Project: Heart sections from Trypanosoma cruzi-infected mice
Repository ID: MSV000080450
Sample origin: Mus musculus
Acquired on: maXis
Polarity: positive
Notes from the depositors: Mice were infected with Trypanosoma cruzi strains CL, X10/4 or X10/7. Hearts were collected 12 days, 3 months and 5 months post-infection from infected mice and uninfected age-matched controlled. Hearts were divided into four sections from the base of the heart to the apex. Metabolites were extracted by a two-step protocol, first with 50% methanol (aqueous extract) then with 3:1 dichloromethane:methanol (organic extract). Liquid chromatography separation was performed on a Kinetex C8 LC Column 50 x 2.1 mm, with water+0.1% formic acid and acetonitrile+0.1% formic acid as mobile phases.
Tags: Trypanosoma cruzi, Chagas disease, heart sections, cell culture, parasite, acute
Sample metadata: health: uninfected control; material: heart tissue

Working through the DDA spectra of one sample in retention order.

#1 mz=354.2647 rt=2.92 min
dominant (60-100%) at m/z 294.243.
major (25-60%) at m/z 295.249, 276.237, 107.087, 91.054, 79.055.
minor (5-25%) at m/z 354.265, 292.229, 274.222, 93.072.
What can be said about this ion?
Ion formula C20H36NO4+; adduct and structure open.
Annotated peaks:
354.265: C20H36NO4+ (precursor)
294.243: C18H32NO2+ loss of C2H4O2
292.229: C18H30NO2+ loss of C2H6O2
107.087: C8H11+
91.054: C7H7+
79.055: C6H7+

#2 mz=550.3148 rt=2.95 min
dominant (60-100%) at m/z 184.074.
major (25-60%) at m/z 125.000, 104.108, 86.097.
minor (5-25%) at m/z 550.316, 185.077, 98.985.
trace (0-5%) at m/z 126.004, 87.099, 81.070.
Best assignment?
Ion formula C26H49NO9P+; adduct and structure open. Likely class: Glycerophospholipids.
Annotated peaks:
550.316: C26H49NO9P+ (precursor)
184.074: C5H15NO4P+
125.000: C2H6O4P+
104.108: C5H14NO+
98.985: H4O4P+
86.097: C5H12N+

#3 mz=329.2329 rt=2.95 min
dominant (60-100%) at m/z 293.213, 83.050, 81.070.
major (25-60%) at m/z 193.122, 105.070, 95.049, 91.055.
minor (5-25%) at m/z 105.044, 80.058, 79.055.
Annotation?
Ion formula C18H33O5+; adduct and structure open.
Annotated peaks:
293.213: C18H29O3+ loss of 2 H2O
105.070: C8H9+
95.049: C6H7O+
91.055: C7H7+
83.050: C5H7O+
81.070: C6H9+
79.055: C6H7+

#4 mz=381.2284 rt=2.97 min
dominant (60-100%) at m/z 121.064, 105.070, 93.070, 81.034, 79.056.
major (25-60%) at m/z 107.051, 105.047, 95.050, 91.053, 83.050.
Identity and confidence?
C21H33O6+; most likely C21H32O6 as [M+H]+. No structure assigned.
Annotated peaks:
121.064: C8H9O+
107.051: C7H7O+
105.070: C8H9+
95.050: C6H7O+
93.070: C7H9+
91.053: C7H7+
83.050: C5H7O+
81.034: C5H5O+
79.056: C6H7+

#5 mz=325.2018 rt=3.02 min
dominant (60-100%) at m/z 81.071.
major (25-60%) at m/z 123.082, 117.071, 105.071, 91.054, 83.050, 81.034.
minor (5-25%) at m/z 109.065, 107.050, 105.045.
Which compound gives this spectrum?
Best ion formula, uncertain: C18H29O5+.
Annotated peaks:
123.082: C8H11O+
117.071: C9H9+
109.065: C7H9O+
107.050: C7H7O+
105.071: C8H9+
91.054: C7H7+
83.050: C5H7O+
81.071: C6H9+
81.034: C5H5O+

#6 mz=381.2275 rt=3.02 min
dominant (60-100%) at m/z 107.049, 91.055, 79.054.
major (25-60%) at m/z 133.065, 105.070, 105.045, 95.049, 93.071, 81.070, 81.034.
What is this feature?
Ion formula C21H33O6+; adduct and structure open.
Annotated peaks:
133.065: C9H9O+
107.049: C7H7O+
105.070: C8H9+
95.049: C6H7O+
93.071: C7H9+
91.055: C7H7+
81.070: C6H9+
81.034: C5H5O+
79.054: C6H7+

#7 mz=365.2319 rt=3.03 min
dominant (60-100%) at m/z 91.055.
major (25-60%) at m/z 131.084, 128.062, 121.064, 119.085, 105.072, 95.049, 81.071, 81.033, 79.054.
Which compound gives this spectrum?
Ion formula C21H33O5+; adduct and structure open.
Annotated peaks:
121.064: C8H9O+
119.085: C9H11+
95.049: C6H7O+
91.055: C7H7+
81.071: C6H9+
81.033: C5H5O+
79.054: C6H7+

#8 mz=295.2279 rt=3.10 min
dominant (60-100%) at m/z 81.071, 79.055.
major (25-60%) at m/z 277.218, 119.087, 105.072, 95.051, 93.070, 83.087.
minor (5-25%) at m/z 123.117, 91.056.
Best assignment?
Best ion formula, uncertain: C18H31O3+.
Annotated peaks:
277.218: C18H29O2+ loss of H2O
123.117: C9H15+
119.087: C9H11+
93.070: C7H9+
91.056: C7H7+
83.087: C6H11+
81.071: C6H9+
79.055: C6H7+

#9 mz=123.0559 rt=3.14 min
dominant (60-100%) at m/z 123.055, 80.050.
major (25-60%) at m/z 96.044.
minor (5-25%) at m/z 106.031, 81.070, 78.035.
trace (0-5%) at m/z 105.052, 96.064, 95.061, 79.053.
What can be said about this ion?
C6H6N2O, seen as [M+H]+. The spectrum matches Nicotinamide, N=C(O)c1cccnc1 (MSI level 2). Alternative with the same formula: Isonicotinamide (NC(=O)c1ccncc1). (Organoheterocyclic compounds > Pyridines and derivatives).
Annotated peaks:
123.055: C6H7N2O+ (precursor)
96.044: C5H6NO+ loss of HCN
80.050: C5H6N+ loss of HNCO
78.035: C5H4N+ loss of CH3NO

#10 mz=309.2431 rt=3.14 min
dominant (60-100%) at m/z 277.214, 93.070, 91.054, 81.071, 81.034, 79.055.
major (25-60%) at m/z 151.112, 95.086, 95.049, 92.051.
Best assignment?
Ion formula C19H33O3+; adduct and structure open. Likely class: Fatty Acyls.
Annotated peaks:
277.214: C18H29O2+ loss of CH4O
151.112: C10H15O+
95.086: C7H11+
95.049: C6H7O+
93.070: C7H9+
91.054: C7H7+
81.071: C6H9+
81.034: C5H5O+
79.055: C6H7+

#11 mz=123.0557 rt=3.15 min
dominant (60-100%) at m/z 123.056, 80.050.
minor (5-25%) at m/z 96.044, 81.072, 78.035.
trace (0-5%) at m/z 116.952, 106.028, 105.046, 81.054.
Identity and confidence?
C6H6N2O, seen as [M+H]+; assigned to Nicotinamide, NC(=O)c1cccnc1. Likely class: Pyridines and derivatives.
Annotated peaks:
123.056: C6H7N2O+ (precursor)
96.044: C5H6NO+ loss of HCN
80.050: C5H6N+ loss of HNCO
78.035: C5H4N+ loss of CH3NO
Possible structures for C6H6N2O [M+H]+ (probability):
Nicotinamide, NC(=O)c1cccnc1 (90%)
not listed (10%)

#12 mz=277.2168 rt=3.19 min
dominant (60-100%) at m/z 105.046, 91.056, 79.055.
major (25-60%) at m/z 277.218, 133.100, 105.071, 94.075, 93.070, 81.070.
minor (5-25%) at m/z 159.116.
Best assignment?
Ion formula C18H29O2+; adduct and structure open.
Annotated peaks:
277.218: C18H29O2+ (precursor)
159.116: C12H15+
133.100: C10H13+
105.071: C8H9+
93.070: C7H9+
91.056: C7H7+
81.070: C6H9+
79.055: C6H7+
Possible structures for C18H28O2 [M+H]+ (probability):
Bolandiol, CC12CCC3C4CCC(O)C=C4CCC3C1CCC2O (10%)
19-Nor-5-androstenediol, CC12CCC3C4CCC(O)CC4=CCC3C1CCC2O (9%)
CC12CCC3C(CCC4COCCC43C)C1CCC2=O (4%)
not listed (77%)

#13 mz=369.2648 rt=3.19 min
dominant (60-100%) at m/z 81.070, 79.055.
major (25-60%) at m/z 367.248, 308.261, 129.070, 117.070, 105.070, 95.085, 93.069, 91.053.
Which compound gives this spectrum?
Ion formula C21H37O5+; adduct and structure open.
Annotated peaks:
129.070: C10H9+
117.070: C9H9+
105.070: C8H9+
95.085: C7H11+
93.069: C7H9+
91.053: C7H7+
81.070: C6H9+
79.055: C6H7+

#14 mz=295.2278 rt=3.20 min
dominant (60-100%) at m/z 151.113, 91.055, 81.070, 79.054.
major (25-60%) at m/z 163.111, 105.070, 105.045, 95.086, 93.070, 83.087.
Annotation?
Best ion formula, uncertain: C18H31O3+.
Annotated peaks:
163.111: C11H15O+
151.113: C10H15O+
105.070: C8H9+
95.086: C7H11+
93.070: C7H9+
91.055: C7H7+
83.087: C6H11+
81.070: C6H9+
79.054: C6H7+

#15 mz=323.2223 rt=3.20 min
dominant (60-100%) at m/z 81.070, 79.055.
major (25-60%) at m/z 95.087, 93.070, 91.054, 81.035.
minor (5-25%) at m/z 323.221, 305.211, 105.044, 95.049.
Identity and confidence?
Ion formula C19H31O4+; adduct and structure open.
Annotated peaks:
323.221: C19H31O4+ (precursor)
305.211: C19H29O3+ loss of H2O
95.087: C7H11+
95.049: C6H7O+
93.070: C7H9+
91.054: C7H7+
81.070: C6H9+
81.035: C5H5O+
79.055: C6H7+

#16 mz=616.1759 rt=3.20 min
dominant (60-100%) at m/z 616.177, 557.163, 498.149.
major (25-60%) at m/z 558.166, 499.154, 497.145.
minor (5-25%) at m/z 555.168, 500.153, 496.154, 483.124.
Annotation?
Unknown.

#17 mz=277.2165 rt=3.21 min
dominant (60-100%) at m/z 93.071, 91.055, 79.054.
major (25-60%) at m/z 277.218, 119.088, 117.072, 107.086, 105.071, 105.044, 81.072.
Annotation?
Ion formula C18H29O2+; adduct and structure open.
Annotated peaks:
277.218: C18H29O2+ (precursor)
107.086: C8H11+
105.071: C8H9+
93.071: C7H9+
91.055: C7H7+
79.054: C6H7+

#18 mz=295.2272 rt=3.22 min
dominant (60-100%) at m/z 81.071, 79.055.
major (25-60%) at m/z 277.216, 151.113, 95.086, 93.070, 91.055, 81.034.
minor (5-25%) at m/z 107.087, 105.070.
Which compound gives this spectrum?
Best ion formula, uncertain: C18H31O3+.
Annotated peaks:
277.216: C18H29O2+ loss of H2O
151.113: C10H15O+
107.087: C8H11+
105.070: C8H9+
95.086: C7H11+
93.070: C7H9+
91.055: C7H7+
81.071: C6H9+
81.034: C5H5O+
79.055: C6H7+

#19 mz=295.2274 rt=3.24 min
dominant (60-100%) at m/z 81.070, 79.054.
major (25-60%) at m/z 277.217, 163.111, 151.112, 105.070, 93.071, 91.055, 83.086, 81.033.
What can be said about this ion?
Best ion formula, uncertain: C18H31O3+.
Annotated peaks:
277.217: C18H29O2+ loss of H2O
163.111: C11H15O+
151.112: C10H15O+
105.070: C8H9+
93.071: C7H9+
91.055: C7H7+
83.086: C6H11+
81.070: C6H9+
81.033: C5H5O+
79.054: C6H7+

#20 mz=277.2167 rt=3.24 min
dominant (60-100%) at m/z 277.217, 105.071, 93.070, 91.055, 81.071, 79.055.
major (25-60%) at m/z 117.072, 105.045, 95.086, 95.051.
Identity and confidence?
Ion formula C18H29O2+; adduct and structure open.
Annotated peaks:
277.217: C18H29O2+ (precursor)
105.071: C8H9+
95.086: C7H11+
93.070: C7H9+
91.055: C7H7+
81.071: C6H9+
79.055: C6H7+

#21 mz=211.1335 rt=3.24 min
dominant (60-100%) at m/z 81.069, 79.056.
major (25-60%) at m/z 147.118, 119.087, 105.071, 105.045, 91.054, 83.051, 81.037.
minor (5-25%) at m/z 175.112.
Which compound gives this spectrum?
Ion formula C12H19O3+; adduct and structure open.
Annotated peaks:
175.112: C12H15O+ loss of 2 H2O
147.118: C11H15+ loss of CH2O2 + H2O
119.087: C9H11+ loss of C3H8O3
105.071: C8H9+
91.054: C7H7+
81.069: C6H9+
79.056: C6H7+
Possible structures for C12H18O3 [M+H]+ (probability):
Jasmonic acid, CCC=CCC1C(=O)CCC1CC(=O)O (17%)
not listed (83%)

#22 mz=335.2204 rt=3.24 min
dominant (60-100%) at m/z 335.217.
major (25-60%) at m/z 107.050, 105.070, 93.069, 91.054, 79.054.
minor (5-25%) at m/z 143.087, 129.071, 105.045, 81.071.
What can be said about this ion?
No annotation.

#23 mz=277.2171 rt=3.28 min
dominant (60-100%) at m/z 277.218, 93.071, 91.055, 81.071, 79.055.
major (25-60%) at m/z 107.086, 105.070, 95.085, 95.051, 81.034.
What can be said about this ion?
Ion formula C18H29O2+; adduct and structure open.
Annotated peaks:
277.218: C18H29O2+ (precursor)
107.086: C8H11+
105.070: C8H9+
95.085: C7H11+
95.051: C6H7O+
93.071: C7H9+
91.055: C7H7+
81.071: C6H9+
81.034: C5H5O+
79.055: C6H7+

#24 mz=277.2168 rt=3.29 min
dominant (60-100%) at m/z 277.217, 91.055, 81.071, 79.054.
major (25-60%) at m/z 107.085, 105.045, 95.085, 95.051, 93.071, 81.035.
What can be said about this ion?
Ion formula C18H29O2+; adduct and structure open.
Annotated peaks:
277.217: C18H29O2+ (precursor)
107.085: C8H11+
95.085: C7H11+
95.051: C6H7O+
93.071: C7H9+
91.055: C7H7+
81.071: C6H9+
81.035: C5H5O+
79.054: C6H7+

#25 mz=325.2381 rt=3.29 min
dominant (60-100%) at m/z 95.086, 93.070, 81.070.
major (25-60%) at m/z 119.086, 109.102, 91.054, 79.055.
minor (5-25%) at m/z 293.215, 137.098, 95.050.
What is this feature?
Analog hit: 15(S)-15-methyl Prostaglandin E1 | CCCCCC(C)(O)C=CC1C(O)CC(=O)C1CCCCCCC(=O)O | [M+H-H2O]+ | delta -26.0157 | -C2H2. That gives C19H33O4+. Treat the relationship as a lead only.
Annotated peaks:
119.086: C9H11+
109.102: C8H13+
95.086: C7H11+
95.050: C6H7O+
93.070: C7H9+
91.054: C7H7+
81.070: C6H9+
79.055: C6H7+

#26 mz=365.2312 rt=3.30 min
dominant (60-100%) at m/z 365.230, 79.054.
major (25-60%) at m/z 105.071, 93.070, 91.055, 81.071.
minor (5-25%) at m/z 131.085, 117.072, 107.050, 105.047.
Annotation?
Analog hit: 15-keto Prostaglandin E1 | CCCCCC(=O)C=CC1C(O)CC(=O)C1CCCCCCC(=O)O | [M+H-H2O]+ | delta +30.0106 | +CH2O. Ion formula C21H33O5+. The scaffold is a hypothesis.
Annotated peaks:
365.230: C21H33O5+ (precursor)
131.085: C10H11+
107.050: C7H7O+
105.071: C8H9+
93.070: C7H9+
91.055: C7H7+
81.071: C6H9+
79.054: C6H7+

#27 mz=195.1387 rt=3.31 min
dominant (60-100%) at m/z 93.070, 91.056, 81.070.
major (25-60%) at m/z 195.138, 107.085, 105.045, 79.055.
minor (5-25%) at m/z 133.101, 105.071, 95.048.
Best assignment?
Ion formula C12H19O2+; adduct and structure open.
Annotated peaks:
195.138: C12H19O2+ (precursor)
133.101: C10H13+ loss of C2H6O2
107.085: C8H11+ loss of C4H8O2
105.071: C8H9+ loss of C4H10O2
93.070: C7H9+
91.056: C7H7+
81.070: C6H9+
79.055: C6H7+

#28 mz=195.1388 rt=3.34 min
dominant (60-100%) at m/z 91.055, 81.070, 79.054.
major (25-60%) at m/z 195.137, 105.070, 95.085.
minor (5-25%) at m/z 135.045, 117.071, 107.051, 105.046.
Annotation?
Ion formula C12H19O2+; adduct and structure open.
Annotated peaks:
195.137: C12H19O2+ (precursor)
117.071: C9H9+ loss of C3H10O2
107.051: C7H7O+ loss of C5H12O
105.070: C8H9+ loss of C4H10O2
95.085: C7H11+
91.055: C7H7+
81.070: C6H9+
79.054: C6H7+

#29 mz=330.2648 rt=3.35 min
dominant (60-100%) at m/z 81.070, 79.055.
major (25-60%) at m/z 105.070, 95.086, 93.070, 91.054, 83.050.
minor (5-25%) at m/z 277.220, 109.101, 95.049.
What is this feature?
C18H36NO4+; most likely C18H32O4 as [M+NH4]+. No structure assigned.
Annotated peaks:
109.101: C8H13+
105.070: C8H9+
95.086: C7H11+
95.049: C6H7O+
93.070: C7H9+
91.054: C7H7+
83.050: C5H7O+
81.070: C6H9+
79.055: C6H7+

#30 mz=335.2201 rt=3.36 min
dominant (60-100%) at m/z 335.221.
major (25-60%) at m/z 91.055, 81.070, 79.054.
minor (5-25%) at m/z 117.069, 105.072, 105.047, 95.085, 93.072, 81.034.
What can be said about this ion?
Ion formula C20H31O4+; adduct and structure open.
Annotated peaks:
335.221: C20H31O4+ (precursor)
117.069: C9H9+
105.072: C8H9+
95.085: C7H11+
93.072: C7H9+
91.055: C7H7+
81.070: C6H9+
81.034: C5H5O+
79.054: C6H7+

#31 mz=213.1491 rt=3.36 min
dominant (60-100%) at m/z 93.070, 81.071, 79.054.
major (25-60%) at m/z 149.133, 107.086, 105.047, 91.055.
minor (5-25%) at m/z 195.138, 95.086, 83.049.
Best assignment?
Ion formula C12H21O3+; adduct and structure open.
Annotated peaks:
195.138: C12H19O2+ loss of H2O
149.133: C11H17+ loss of CH2O2 + H2O
107.086: C8H11+
95.086: C7H11+
93.070: C7H9+
91.055: C7H7+
83.049: C5H7O+
81.071: C6H9+
79.054: C6H7+

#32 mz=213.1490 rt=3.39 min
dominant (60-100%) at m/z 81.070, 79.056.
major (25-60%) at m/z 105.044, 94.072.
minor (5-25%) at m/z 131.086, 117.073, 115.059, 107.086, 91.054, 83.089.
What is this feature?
Ion formula C12H21O3+; adduct and structure open.
Annotated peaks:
131.086: C10H11+ loss of C2H10O3
107.086: C8H11+
91.054: C7H7+
81.070: C6H9+
79.056: C6H7+

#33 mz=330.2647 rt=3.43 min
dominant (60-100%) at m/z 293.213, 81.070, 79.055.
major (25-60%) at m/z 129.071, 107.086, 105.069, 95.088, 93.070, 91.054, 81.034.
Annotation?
C18H36NO4+; most likely C18H32O4 as [M+NH4]+. No structure assigned.
Annotated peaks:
129.071: C10H9+
107.086: C8H11+
105.069: C8H9+
93.070: C7H9+
91.054: C7H7+
81.070: C6H9+
81.034: C5H5O+
79.055: C6H7+

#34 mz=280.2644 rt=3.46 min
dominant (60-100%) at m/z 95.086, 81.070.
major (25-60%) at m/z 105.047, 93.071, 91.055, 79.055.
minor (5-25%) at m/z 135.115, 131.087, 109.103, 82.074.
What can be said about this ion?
Ion formula C18H34NO+; adduct and structure open.
Annotated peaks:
135.115: C10H15+
109.103: C8H13+
95.086: C7H11+
93.071: C7H9+
91.055: C7H7+
81.070: C6H9+
79.055: C6H7+

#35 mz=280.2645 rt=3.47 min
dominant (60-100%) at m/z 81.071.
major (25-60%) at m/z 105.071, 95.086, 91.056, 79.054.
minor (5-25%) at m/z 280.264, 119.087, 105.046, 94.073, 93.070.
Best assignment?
Ion formula C18H34NO+; adduct and structure open.
Annotated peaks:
280.264: C18H34NO+ (precursor)
119.087: C9H11+
105.071: C8H9+
95.086: C7H11+
93.070: C7H9+
81.071: C6H9+
79.054: C6H7+

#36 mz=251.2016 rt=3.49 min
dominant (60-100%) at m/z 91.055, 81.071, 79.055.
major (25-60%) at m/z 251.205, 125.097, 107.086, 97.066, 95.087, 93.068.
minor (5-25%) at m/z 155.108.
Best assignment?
Ion formula C16H27O2+; adduct and structure open.
Annotated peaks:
155.108: C9H15O2+ loss of C7H12
125.097: C8H13O+
107.086: C8H11+
97.066: C6H9O+
95.087: C7H11+
93.068: C7H9+
91.055: C7H7+
81.071: C6H9+
79.055: C6H7+

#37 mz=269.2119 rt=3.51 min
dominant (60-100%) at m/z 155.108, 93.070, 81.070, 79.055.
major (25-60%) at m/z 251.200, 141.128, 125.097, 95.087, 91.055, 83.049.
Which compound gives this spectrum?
Ion formula C16H29O3+; adduct and structure open.
Annotated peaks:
251.200: C16H27O2+ loss of H2O
155.108: C9H15O2+
141.128: C9H17O+
125.097: C8H13O+
95.087: C7H11+
93.070: C7H9+
91.055: C7H7+
83.049: C5H7O+
81.070: C6H9+
79.055: C6H7+

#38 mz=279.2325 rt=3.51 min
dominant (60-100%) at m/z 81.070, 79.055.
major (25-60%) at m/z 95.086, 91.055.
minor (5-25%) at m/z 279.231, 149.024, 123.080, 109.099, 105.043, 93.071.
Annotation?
Ion formula C18H31O2+; adduct and structure open.
Annotated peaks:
279.231: C18H31O2+ (precursor)
123.080: C8H11O+
95.086: C7H11+
93.071: C7H9+
91.055: C7H7+
81.070: C6H9+
79.055: C6H7+
